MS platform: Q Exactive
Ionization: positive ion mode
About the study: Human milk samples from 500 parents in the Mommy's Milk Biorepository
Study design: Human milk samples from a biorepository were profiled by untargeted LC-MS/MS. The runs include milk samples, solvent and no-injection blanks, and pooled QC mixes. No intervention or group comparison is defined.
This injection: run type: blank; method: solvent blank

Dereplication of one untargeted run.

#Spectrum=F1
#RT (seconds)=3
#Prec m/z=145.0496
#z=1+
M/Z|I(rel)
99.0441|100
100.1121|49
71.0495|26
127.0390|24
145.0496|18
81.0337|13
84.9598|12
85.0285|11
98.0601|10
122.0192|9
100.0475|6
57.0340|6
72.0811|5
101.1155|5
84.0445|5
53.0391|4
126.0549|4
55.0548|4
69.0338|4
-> Main product ions: 127.0390 C6H7O3+, 99.0441 C5H7O2+, 81.0337 C5H5O+, 71.0495 C4H7O+. Composition C6H9O4+; not identified further. Confidence 1.00.

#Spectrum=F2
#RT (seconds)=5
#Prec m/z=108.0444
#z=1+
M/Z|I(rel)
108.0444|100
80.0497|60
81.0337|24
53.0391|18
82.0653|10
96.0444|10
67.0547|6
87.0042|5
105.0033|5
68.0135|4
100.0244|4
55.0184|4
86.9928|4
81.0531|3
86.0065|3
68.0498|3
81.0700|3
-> Fragments: 81.0337 C5H5O+, 80.0497 C5H6N+, 53.0391 C4H5+. Composition C6H6NO+; not identified further. Confidence 0.99.
Ranked candidates: 3-amino-4-hydroxycyclohexa-2,5-dien-1-one, NC1=CC(=O)C=CC1O as [M+H-H2O]+: 18%; Pyridine-3-carbaldehyde, O=Cc1cccnc1 as [M+H]+: 5%; not listed: 77%

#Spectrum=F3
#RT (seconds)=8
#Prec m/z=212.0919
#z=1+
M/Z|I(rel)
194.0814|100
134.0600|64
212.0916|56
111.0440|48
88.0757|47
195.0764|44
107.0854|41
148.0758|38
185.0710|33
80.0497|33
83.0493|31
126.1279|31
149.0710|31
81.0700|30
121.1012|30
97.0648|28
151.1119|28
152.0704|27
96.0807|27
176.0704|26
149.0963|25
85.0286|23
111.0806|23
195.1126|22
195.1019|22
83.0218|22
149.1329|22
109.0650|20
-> Fragment formulas: 194.0814 C10H12NO3+, 134.0600 C8H8NO+, 111.0440 C6H7O2+. C10H14NO4+; most likely C10H13NO4 as [M+H]+. No structure assigned. Confidence 0.92.
Ranked candidates for C10H13NO4 [M+H]+: 4-[2-formyl-5-(hydroxymethyl)pyrrol-1-yl]butanoic acid, O=Cc1ccc(CO)n1CCCC(=O)O: 7%; 3-[4-(2-carboxyethyl)-1H-pyrrol-3-yl]propanoic acid, O=C(O)CCc1c[nH]cc1CCC(=O)O: 5%; 3,5-dihydroxy-5-pyridin-3-ylpentanoic acid, O=C(O)CC(O)CC(O)c1cccnc1: 3%; not listed: 85%

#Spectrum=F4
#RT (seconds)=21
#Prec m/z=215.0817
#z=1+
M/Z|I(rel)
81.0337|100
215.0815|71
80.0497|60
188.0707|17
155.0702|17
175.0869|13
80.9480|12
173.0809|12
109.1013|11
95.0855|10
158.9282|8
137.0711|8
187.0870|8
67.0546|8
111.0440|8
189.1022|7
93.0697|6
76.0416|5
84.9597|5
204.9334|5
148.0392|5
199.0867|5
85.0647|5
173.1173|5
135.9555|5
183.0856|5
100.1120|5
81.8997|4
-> Peaks explained: 81.0337 C5H5O+, 80.0497 C5H6N+. Composition C12H11N2O2+; not identified further. Confidence 0.98.

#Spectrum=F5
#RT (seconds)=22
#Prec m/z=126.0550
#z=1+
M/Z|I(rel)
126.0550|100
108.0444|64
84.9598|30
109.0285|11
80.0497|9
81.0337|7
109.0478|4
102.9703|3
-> Assigned ions: 109.0285 C6H5O2+, 108.0444 C6H6NO+, 81.0337 C5H5O+, 80.0497 C5H6N+. C6H8NO2+; most likely C6H7NO2 as [M+H]+. No structure assigned. Confidence 0.96.
Ranked candidates for C6H7NO2 [M+H]+: 4-aminobenzene-1,3-diol, Nc1ccc(O)cc1O: 6%; 4-Aminocatechol, Nc1ccc(O)c(O)c1: 6%; 3-aminobenzene-1,2-diol, Nc1cccc(O)c1O: 6%; 2-aminobenzene-1,3-diol, Nc1c(O)cccc1O: 5%; aminohydroquinone, Nc1cc(O)ccc1O: 4%; not listed: 73%
